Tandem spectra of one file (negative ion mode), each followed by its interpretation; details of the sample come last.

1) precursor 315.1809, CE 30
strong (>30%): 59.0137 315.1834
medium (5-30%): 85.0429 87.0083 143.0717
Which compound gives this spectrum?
Composition C16H27O6-; not identified further. (p = 0.99). Retention 6.6 min.
Peak assignments: 59.0137 C2H3O2-; 87.0083 C3H3O3-; 143.0717 C7H11O3-; 315.1834 C16H27O6- (precursor)

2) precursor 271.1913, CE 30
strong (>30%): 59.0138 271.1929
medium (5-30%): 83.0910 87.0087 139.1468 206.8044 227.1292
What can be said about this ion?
Composition C15H27O4-; not identified further. (p = 1.00). Retention 6.5 min.
Peak assignments: 59.0138 C2H3O2-; 87.0087 C3H3O3-; 227.1292 C12H19O4- loss of C3H8; 271.1929 C15H27O4- (precursor)

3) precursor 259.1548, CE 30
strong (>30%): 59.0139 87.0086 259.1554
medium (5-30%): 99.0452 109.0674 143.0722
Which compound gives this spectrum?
Composition C13H23O5-; not identified further. (p = 1.00). Retention 6.5 min.
Peak assignments: 59.0139 C2H3O2-; 87.0086 C3H3O3-; 99.0452 C5H7O2-; 143.0722 C7H11O3-; 259.1554 C13H23O5- (precursor)

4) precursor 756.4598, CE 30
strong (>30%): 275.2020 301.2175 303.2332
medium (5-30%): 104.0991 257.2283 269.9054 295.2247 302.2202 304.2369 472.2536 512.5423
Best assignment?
C43H67NO8P-; most likely C43H68NO8P as [M-H]-. No structure assigned. Class: Glycerophospholipids. (p = 0.97). Retention 6.5 min.
Peak assignments: 257.2283 C19H29-; 275.2020 C18H27O2-; 301.2175 C20H29O2-; 303.2332 C20H31O2-

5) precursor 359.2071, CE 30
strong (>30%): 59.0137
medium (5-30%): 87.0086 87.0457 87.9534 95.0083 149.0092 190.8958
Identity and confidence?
Composition C18H31O7-; not identified further. (p = 0.98). Retention 6.5 min.
Peak assignments: 59.0137 C2H3O2-; 87.0086 C3H3O3-; 87.0457 C4H7O2-; 149.0092 C4H5O6-

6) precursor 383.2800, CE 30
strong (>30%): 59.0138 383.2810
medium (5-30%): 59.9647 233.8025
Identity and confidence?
Composition C22H39O5-; not identified further. (p = 0.93). Retention 6.5 min.
Peak assignments: 59.0138 C2H3O2-; 383.2810 C22H39O5- (precursor)

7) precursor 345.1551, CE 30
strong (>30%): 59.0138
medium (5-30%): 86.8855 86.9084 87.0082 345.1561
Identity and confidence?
Composition C16H25O8-; not identified further. (p = 0.97). Retention 6.6 min.
Peak assignments: 59.0138 C2H3O2-; 87.0082 C3H3O3-; 345.1561 C16H25O8- (precursor)

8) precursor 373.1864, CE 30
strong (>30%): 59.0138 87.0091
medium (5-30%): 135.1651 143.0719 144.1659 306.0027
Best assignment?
Composition C18H29O8-; not identified further. (p = 0.98). Retention 6.6 min.
Peak assignments: 59.0138 C2H3O2-; 87.0091 C3H3O3-; 143.0719 C7H11O3-

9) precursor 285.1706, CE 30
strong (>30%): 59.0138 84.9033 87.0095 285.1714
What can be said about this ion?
Composition C15H25O5-; not identified further. (p = 0.90). Retention 6.6 min.
Peak assignments: 59.0138 C2H3O2-; 87.0095 C3H3O3-; 285.1714 C15H25O5- (precursor)

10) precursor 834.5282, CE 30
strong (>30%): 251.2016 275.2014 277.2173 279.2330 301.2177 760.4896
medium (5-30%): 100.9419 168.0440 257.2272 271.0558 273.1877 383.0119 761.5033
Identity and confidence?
phosphatidylcholine; PC 36:7; C44H74NO8P; [M+CH3COO]-. Retention 6.5 min.
Peak assignments: 168.0440 C4H11NO4P-; 251.2016 C16H27O2-; 257.2272 C19H29-; 275.2014 C18H27O2-; 277.2173 C18H29O2-; 279.2330 C18H31O2-; 301.2177 C20H29O2-

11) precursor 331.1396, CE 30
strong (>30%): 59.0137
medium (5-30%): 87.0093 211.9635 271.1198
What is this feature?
Composition C15H23O8-; not identified further. (p = 0.99). Retention 6.5 min.
Peak assignments: 59.0137 C2H3O2-; 87.0093 C3H3O3-

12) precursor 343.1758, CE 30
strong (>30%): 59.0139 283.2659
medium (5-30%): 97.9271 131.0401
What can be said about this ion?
Composition C17H27O7-; not identified further. (p = 0.93). Retention 6.5 min.
Peak assignments: 59.0139 C2H3O2-

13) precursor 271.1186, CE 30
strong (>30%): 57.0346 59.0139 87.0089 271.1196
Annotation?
Composition C13H19O6-; not identified further. (p = 0.99). Retention 6.6 min.
Peak assignments: 57.0346 C3H5O-; 59.0139 C2H3O2-; 87.0089 C3H3O3-; 271.1196 C13H19O6- (precursor)

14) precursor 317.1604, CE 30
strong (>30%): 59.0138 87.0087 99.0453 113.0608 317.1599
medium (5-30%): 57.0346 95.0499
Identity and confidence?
Composition C15H25O7-; not identified further. (p = 0.92). Retention 6.5 min.
Peak assignments: 57.0346 C3H5O-; 59.0138 C2H3O2-; 87.0087 C3H3O3-; 95.0499 C6H7O-; 99.0453 C5H7O2-; 113.0608 C6H9O2-; 317.1599 C15H25O7- (precursor)

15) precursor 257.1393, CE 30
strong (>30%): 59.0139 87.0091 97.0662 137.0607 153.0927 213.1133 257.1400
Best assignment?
Composition C13H21O5-; not identified further. (p = 1.00). Retention 6.5 min.
Peak assignments: 59.0139 C2H3O2-; 87.0091 C3H3O3-; 97.0662 C6H9O-; 137.0607 C8H9O2-; 153.0927 C9H13O2-; 213.1133 C11H17O4- loss of C2H4O; 257.1400 C13H21O5- (precursor)

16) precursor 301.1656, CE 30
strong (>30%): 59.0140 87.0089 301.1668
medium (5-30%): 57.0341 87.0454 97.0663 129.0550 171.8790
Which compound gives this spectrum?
Composition C15H25O6-; not identified further. (p = 0.99). Retention 6.6 min.
Peak assignments: 57.0341 C3H5O-; 59.0140 C2H3O2-; 87.0089 C3H3O3-; 87.0454 C4H7O2-; 97.0663 C6H9O-; 129.0550 C6H9O3-; 301.1668 C15H25O6- (precursor)

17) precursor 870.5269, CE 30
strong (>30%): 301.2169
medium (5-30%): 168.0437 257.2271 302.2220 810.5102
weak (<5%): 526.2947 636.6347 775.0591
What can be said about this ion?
PC 20:5_20:5, C48H76NO8P, [M+HCOO]-; phosphatidylcholine by its class-specific fragments. Retention 6.5 min.
Peak assignments: 168.0437 C4H11NO4P-; 257.2271 C19H29-; 301.2169 C20H29O2-; 526.2947 C27H45NO7P-; 810.5102 C47H73NO8P- loss of C2H4O2

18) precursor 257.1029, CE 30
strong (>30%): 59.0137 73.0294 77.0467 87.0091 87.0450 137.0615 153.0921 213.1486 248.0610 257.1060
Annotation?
Composition C12H17O6-; not identified further. (p = 0.92). Retention 6.5 min.
Peak assignments: 59.0137 C2H3O2-; 73.0294 C3H5O2-; 87.0091 C3H3O3-; 87.0450 C4H7O2-; 137.0615 C8H9O2-; 153.0921 C9H13O2-; 257.1060 C12H17O6- (precursor)

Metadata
Species: Caenorhabditis elegans
Mass spectrometer: Thermo Orbitrap ID-X Tribrid
Run details: medium: NGM plates with OP50, 51 mM NaCl; genotype: wild type; time: day 1 adult; method: negative mode lipidomics, C18; material: whole worms (day 1 adults); sample source: C.Elegans tissue
Study: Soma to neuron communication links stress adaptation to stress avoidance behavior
